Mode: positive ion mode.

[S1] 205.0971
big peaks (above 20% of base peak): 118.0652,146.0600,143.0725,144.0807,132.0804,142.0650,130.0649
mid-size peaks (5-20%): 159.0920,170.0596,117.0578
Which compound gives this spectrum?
Putatively Tryptophan (C11H12N2O2, [M+H]+): NC(Cc1c[nH]c2ccccc12)C(=O)O. Observed at 1.9 min.
Assigned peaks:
- m/z 117.0578 C8H7N+•
- m/z 118.0652 C8H8N+ (piece *c1c[nH]c2ccccc12)
- m/z 130.0649 C9H8N+ indolylmethyl (quinolinium)
- m/z 132.0804 C9H10N+ (piece *Cc1c[nH]c2ccccc12)
- m/z 142.0650 C10H8N+
- m/z 143.0725 C10H9N+•
- m/z 144.0807 C10H10N+
- m/z 146.0600 C9H8NO+
- m/z 159.0920 C10H11N2+ tryptophan immonium
- m/z 170.0596 C11H8NO+

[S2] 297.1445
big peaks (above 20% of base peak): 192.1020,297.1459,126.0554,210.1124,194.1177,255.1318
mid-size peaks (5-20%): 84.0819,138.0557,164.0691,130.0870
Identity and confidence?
Ion C14H21N2O5+, likely [M+H]+ of C14H20N2O5; structure open. Observed at 1.9 min.
Assigned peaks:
- m/z 126.0554 C6H8NO2+
- m/z 130.0870 C6H12NO2+
- m/z 138.0557 C7H8NO2+
- m/z 192.1020 C11H14NO2+
- m/z 194.1177 C11H16NO2+
- m/z 210.1124 C11H16NO3+
- m/z 297.1459 C14H21N2O5+ precursor
Possible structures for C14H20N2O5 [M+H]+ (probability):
- 0.07 CC(=O)NC(CCCCn1cc(O)c(=O)cc1C)C(=O)O (in silico)
- 0.05 CC(=O)NC(CCCCn1ccc(=O)c(O)c1C)C(=O)O (in silico)
- 0.04 CC(=O)NC(CCCCNCC(=O)c1ccco1)C(=O)O (in silico)
- 0.84 other

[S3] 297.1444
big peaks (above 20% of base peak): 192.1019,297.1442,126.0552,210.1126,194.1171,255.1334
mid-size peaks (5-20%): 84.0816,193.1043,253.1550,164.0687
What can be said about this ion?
Ion C14H21N2O5+, likely [M+H]+ of C14H20N2O5; structure open. Observed at 2.2 min.
Assigned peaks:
- m/z 84.0816 C5H10N+
- m/z 126.0552 C6H8NO2+
- m/z 192.1019 C11H14NO2+
- m/z 194.1171 C11H16NO2+
- m/z 210.1126 C11H16NO3+
- m/z 253.1550 C13H21N2O3+
- m/z 255.1334 C12H19N2O4+
- m/z 297.1442 C14H21N2O5+ precursor
Possible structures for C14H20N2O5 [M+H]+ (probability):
- 0.07 CC(=O)NC(CCCCn1cc(O)c(=O)cc1C)C(=O)O (in silico)
- 0.05 CC(=O)NC(CCCCn1ccc(=O)c(O)c1C)C(=O)O (in silico)
- 0.04 CC(=O)NC(CCCCNCC(=O)c1ccco1)C(=O)O (in silico)
- 0.84 other

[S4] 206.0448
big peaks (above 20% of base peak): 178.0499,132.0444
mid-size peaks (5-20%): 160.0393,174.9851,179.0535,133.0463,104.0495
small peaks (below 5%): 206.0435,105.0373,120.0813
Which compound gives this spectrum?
C10H7NO4, seen as [M+H]+. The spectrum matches xanthurenic acid, O=C(O)c1cc(O)c2cccc(O)c2n1 (MSI level 2). Observed at 2.5 min.
Assigned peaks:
- m/z 104.0495 C7H6N+
- m/z 132.0444 C8H6NO+
- m/z 160.0393 C9H6NO2+
- m/z 178.0499 C9H8NO3+
- m/z 206.0435 C10H8NO4+ precursor

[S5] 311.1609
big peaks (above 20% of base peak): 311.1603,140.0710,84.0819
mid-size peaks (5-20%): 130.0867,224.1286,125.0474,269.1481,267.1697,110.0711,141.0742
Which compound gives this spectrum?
Ion C15H23N2O5+, likely [M+H]+ of C15H22N2O5; structure open. Observed at 2.6 min.
Assigned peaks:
- m/z 125.0474 C6H7NO2+•
- m/z 130.0867 C6H12NO2+
- m/z 140.0710 C7H10NO2+
- m/z 224.1286 C12H18NO3+
- m/z 267.1697 C14H23N2O3+
- m/z 311.1603 C15H23N2O5+ precursor
Possible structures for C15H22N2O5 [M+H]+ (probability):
- 0.07 COc1cn(CCCCC(NC(C)=O)C(=O)O)c(C)cc1=O (in silico)
- 0.03 CCc1c(O)c(=O)ccn1CCCCC(NC(C)=O)C(=O)O (in silico)
- 0.90 other

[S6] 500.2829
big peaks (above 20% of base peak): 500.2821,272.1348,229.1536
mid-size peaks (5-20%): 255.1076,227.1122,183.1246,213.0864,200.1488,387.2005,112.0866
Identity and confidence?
Composition C21H38N7O7+; not identified further. Observed at 2.6 min.
Assigned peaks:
- m/z 112.0866 C5H10N3+
- m/z 183.1246 C8H15N4O+
- m/z 213.0864 C9H13N2O4+
- m/z 227.1122 C8H19O7+
- m/z 255.1076 C8H13N7O3+•
- m/z 272.1348 C10H18N5O4+
- m/z 500.2821 C21H38N7O7+ precursor

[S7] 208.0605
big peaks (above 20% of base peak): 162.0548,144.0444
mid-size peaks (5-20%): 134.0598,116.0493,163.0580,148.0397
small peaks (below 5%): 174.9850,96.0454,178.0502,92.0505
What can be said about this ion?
Ion C10H10NO4+, likely [M+H]+ of C10H9NO4; structure open. Observed at 2.8 min.
Assigned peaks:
- m/z 116.0493 C8H6N+
- m/z 134.0598 C8H8NO+
- m/z 144.0444 C9H6NO+
- m/z 148.0397 C8H6NO2+
- m/z 162.0548 C9H8NO2+
Possible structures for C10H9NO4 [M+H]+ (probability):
- 0.14 2-(7-hydroxy-2-oxo-1,3-dihydroindol-3-yl)acetic acid, O=C(O)CC1C(=O)Nc2c(O)cccc21
- 0.05 2-(6-hydroxy-2-oxo-1,3-dihydroindol-3-yl)acetic acid, O=C(O)CC1C(=O)Nc2cc(O)ccc21
- 0.03 2-(5-hydroxy-2-oxo-1,3-dihydroindol-3-yl)acetic acid, O=C(O)CC1C(=O)Nc2ccc(O)cc21 (in silico)
- 0.78 other

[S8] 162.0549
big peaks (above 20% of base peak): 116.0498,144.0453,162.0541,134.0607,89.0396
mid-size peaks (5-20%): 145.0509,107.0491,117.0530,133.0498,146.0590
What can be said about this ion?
Composition C9H8NO2+; not identified further. May be an in-source fragment. Observed at 2.8 min.
Assigned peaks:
- m/z 107.0491 C7H7O+
- m/z 116.0498 C8H6N+
- m/z 134.0607 C8H8NO+
- m/z 144.0453 C9H6NO+
- m/z 162.0541 C9H8NO2+ precursor

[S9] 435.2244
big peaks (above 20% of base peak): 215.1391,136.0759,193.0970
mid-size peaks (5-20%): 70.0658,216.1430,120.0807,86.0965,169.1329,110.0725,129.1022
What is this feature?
Ion C21H31N4O6+, likely [M+H]+ of C21H30N4O6; structure open. Observed at 3.1 min.
Assigned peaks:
- m/z 70.0658 C4H8N+
- m/z 86.0965 C5H12N+
- m/z 120.0807 C8H10N+
- m/z 129.1022 C6H13N2O+
- m/z 136.0759 C8H10NO+
- m/z 169.1329 C9H17N2O+
- m/z 193.0970 C10H13N2O2+
- m/z 215.1391 C10H19N2O3+
Possible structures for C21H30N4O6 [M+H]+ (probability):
- 0.14 CC(C)C(NC(=O)C1CCCN1C(=O)C(Cc1ccc(O)cc1)NC(=O)CN)C(=O)O (in silico)
- 0.07 CC(C)C(NC(=O)C1CCCN1C(=O)CNC(=O)C(N)Cc1ccc(O)cc1)C(=O)O (in silico)
- 0.79 other

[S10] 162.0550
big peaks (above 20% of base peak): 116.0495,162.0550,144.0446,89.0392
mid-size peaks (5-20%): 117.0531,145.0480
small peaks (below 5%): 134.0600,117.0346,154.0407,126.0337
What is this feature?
Ion C9H8NO2+, likely [M+H]+ of C9H7NO2; structure open. Observed at 3.1 min.
Assigned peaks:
- m/z 89.0392 C7H5+
- m/z 116.0495 C8H6N+
- m/z 134.0600 C8H8NO+
- m/z 144.0446 C9H6NO+
- m/z 162.0550 C9H8NO2+ precursor
Possible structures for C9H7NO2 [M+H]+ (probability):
- 0.21 2,4-Quinolinediol, Oc1cc(O)c2ccccc2n1
- 0.06 2,8-Quinolinediol, O=c1ccc2cccc(O)c2[nH]1
- 0.04 quinoline-2,6-diol, Oc1ccc2nc(O)ccc2c1
- 0.04 7-hydroxy-1H-quinolin-2-one, O=c1ccc2ccc(O)cc2[nH]1
- 0.65 other

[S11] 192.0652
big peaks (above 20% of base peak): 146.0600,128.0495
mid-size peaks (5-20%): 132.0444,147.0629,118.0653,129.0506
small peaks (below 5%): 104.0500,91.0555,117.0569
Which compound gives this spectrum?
[M+H]+ of (2-oxo-2,3-dihydro-1H-indol-3-yl)acetic acid (C10H9NO3); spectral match. O=C(O)CC1C(O)=Nc2ccccc21 Ambiguous: 2-oxo-1,2,3,4-tetrahydroquinoline-4-carboxylic acid (O=C1CC(C(=O)O)c2ccccc2N1) fits too. Observed at 3.2 min.
Assigned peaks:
- m/z 104.0500 C7H6N+
- m/z 118.0653 C8H8N+
- m/z 128.0495 C9H6N+
- m/z 132.0444 C8H6NO+
- m/z 146.0600 C9H8NO+

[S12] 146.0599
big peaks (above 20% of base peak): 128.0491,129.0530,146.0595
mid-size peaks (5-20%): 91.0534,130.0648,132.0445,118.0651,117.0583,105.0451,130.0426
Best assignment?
Composition C9H8NO+; not identified further. May be an in-source fragment. Observed at 3.2 min.
Assigned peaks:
- m/z 91.0534 C7H7+
- m/z 118.0651 C8H8N+
- m/z 128.0491 C9H6N+
- m/z 132.0445 C8H6NO+
- m/z 146.0595 C9H8NO+ precursor

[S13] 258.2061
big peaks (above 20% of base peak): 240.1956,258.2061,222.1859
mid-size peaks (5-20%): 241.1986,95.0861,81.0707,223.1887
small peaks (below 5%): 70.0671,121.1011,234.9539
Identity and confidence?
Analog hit: swainsonine | OC1CN2CCCC(O)C2C1O | [M+H]+ | delta +84.0939 | +C6H12. Likely C14H27NO3, observed as [M+H]+. The scaffold is a hypothesis. Observed at 3.3 min.
Assigned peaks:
- m/z 81.0707 C6H9+
- m/z 222.1859 C14H24NO+
- m/z 240.1956 C14H26NO2+
- m/z 258.2061 C14H28NO3+ precursor

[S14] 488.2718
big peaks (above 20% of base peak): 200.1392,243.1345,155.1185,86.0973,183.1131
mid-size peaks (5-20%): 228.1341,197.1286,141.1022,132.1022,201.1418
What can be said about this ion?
Ion C21H38N5O8+, likely [M+H]+ of C21H37N5O8; structure open. Observed at 3.5 min.
Assigned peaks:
- m/z 86.0973 C5H12N+
- m/z 132.1022 C6H14NO2+
- m/z 141.1022 C7H13N2O+
- m/z 155.1185 C8H15N2O+
- m/z 183.1131 C9H15N2O2+
- m/z 197.1286 C10H17N2O2+
- m/z 200.1392 C9H18N3O2+
- m/z 228.1341 C10H18N3O3+
- m/z 243.1345 C11H19N2O4+

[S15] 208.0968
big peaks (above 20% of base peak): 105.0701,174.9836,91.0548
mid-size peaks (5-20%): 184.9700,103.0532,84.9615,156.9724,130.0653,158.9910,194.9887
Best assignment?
Composition C11H14NO3+; not identified further. Observed at 3.6 min.
Assigned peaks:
- m/z 91.0548 C7H7+
- m/z 105.0701 C8H9+
- m/z 130.0653 C9H8N+

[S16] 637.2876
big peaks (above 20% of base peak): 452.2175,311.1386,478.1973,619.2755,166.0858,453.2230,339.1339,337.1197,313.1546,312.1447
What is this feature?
Ion C33H41N4O9+, likely [M+H]+ of C33H40N4O9; structure open. Observed at 3.7 min.
Assigned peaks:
- m/z 166.0858 C9H12NO2+
- m/z 311.1386 C18H19N2O3+
- m/z 313.1546 C18H21N2O3+
- m/z 337.1197 C19H17N2O4+
- m/z 339.1339 C19H19N2O4+
- m/z 452.2175 C25H30N3O5+
- m/z 478.1973 C26H28N3O6+
- m/z 619.2755 C33H39N4O8+
Possible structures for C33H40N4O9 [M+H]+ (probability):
- 0.06 CC1=C(CCC(=O)O)C(=Cc2[nH]c(CC3NC(=O)C(C(O)CO)=C3C)c(C)c2CCC(=O)O)N=C1C=C1NC(=O)C(C)=C1CCO (in silico)
- 0.04 Cc1c(C=O)[nH]c(Cc2[nH]c3c(c2C)C(=O)C(C(=O)O)C3c2[nH]c(CC3NC(=O)C(CO)C3C)c(C)c2CCC(=O)O)c1CCO (in silico)
- 0.90 other

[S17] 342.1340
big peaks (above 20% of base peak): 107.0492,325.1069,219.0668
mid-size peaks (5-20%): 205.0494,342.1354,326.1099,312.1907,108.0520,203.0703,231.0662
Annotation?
Composition C19H20NO5+; not identified further. Observed at 3.8 min.
Assigned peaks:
- m/z 107.0492 C7H7O+
- m/z 203.0703 C12H11O3+
- m/z 205.0494 C11H9O4+
- m/z 231.0662 C13H11O4+
- m/z 325.1069 C19H17O5+
- m/z 342.1354 C19H20NO5+ precursor

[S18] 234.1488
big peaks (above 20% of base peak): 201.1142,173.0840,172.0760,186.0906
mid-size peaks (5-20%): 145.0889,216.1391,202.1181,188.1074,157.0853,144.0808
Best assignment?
Composition C14H20NO2+; not identified further. Likely class: Indoles and derivatives. Observed at 3.9 min.
Assigned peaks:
- m/z 144.0808 C10H10N+
- m/z 145.0889 C10H11N+•
- m/z 172.0760 C11H10NO+
- m/z 173.0840 C11H11NO+•
- m/z 186.0906 C12H12NO+
- m/z 188.1074 C12H14NO+
- m/z 201.1142 C13H15NO+•
- m/z 216.1391 C14H18NO+

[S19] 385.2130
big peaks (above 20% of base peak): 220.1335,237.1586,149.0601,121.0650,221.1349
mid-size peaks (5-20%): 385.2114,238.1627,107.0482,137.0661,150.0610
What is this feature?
Composition C22H29N2O4+; not identified further. Observed at 4.1 min.
Assigned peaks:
- m/z 121.0650 C8H9O+
- m/z 149.0601 C9H9O2+
- m/z 220.1335 C13H18NO2+
- m/z 385.2114 C22H29N2O4+ precursor

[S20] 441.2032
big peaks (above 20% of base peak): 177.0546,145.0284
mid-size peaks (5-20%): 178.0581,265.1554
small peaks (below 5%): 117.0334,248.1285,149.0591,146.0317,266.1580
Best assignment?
Putatively Diferuloyl putrescine (C24H28N2O6, [M+H]+): COc1cc(C=CC(=O)NCCCCNC(=O)C=Cc2ccc(O)c(OC)c2)ccc1O. Observed at 4.3 min.
Assigned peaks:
- m/z 117.0334 C8H5O+
- m/z 145.0284 C9H5O2+
- m/z 149.0591 C9H9O2+ (piece *C=Cc1ccc(O)c(OC)c1)
- m/z 177.0546 C10H9O3+ feruloyl acylium
- m/z 248.1285 C14H18NO3+ (piece *CCCCNC(=O)C=Cc1ccc(O)c(OC)c1)
- m/z 265.1554 C14H21N2O3+ (piece *NCCCCNC(=O)C=Cc1ccc(O)c(OC)c1)

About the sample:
Organism: Mus musculus
MS platform: maXis
Preparation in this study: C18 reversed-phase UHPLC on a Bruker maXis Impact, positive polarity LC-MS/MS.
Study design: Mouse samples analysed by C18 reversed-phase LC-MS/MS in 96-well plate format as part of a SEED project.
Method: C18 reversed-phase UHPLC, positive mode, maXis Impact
Study: SEED - select analysis files
Accession: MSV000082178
